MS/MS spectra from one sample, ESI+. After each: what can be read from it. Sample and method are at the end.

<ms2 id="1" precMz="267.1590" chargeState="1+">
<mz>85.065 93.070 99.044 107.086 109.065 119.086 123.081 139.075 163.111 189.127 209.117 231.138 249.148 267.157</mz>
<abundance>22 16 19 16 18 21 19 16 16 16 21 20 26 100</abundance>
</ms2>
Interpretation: No annotation. Retention time: 3.4 min.

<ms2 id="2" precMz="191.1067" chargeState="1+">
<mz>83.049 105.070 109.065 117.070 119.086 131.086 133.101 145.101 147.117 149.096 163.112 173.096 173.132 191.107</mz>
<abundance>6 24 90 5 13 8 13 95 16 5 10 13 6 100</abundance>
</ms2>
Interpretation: The ion is C12H15O2+. Confidence 1.00. Retention time: 3.4 min.
Fragment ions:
- 83.049 C5H7O+
- 105.070 C8H9+
- 109.065 C7H9O+
- 117.070 C9H9+
- 119.086 C9H11+
- 131.086 C10H11+
- 133.101 C10H13+
- 145.101 C11H13+
- 147.117 C11H15+
- 149.096 C10H13O+
- 163.112 C11H15O+
- 173.096 C12H13O+
- 191.107 precursor

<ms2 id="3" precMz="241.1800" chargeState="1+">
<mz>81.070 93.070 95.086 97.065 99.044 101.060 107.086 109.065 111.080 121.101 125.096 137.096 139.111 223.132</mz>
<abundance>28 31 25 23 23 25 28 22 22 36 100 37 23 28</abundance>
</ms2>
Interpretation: Likely formula C14H24O3 ([M+H]+, ion C14H25O3+). Confidence 0.84. Retention time: 3.4 min.
Fragment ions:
- 81.070 C6H9+
- 93.070 C7H9+
- 95.086 C7H11+
- 97.065 C6H9O+
- 99.044 C5H7O2+
- 101.060 C5H9O2+
- 107.086 C8H11+
- 109.065 C7H9O+
- 111.080 C7H11O+
- 121.101 C9H13+
- 125.096 C8H13O+
- 137.096 C9H13O+
- 139.111 C9H15O+
Ranked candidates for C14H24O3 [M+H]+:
- CC(=CCO)CCC=C(C)C1OC(C)C(C)O1: 0.07
- CCC(O)C=C=C1C(C)(C)CC(O)CC1(C)O: 0.04
- 3,7-dimethyl-8-(oxolan-2-yloxy)octa-2,6-dien-1-ol, CC(=CCO)CCC=C(C)COC1CCCO1: 0.04
- other: 0.85

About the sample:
Species named by the depositors: Homo sapiens
Acquired on: Q Exactive
Study design: Surface swabs from homes were collected with ethanol-moistened swabs and extracted with ethanol to characterise the chemistry of the indoor human habitat. Runs are swab samples from surfaces plus solvent blanks.
Material: surface swab
Extract: ethanol
Setting: house
Project: Homechem LCMS data
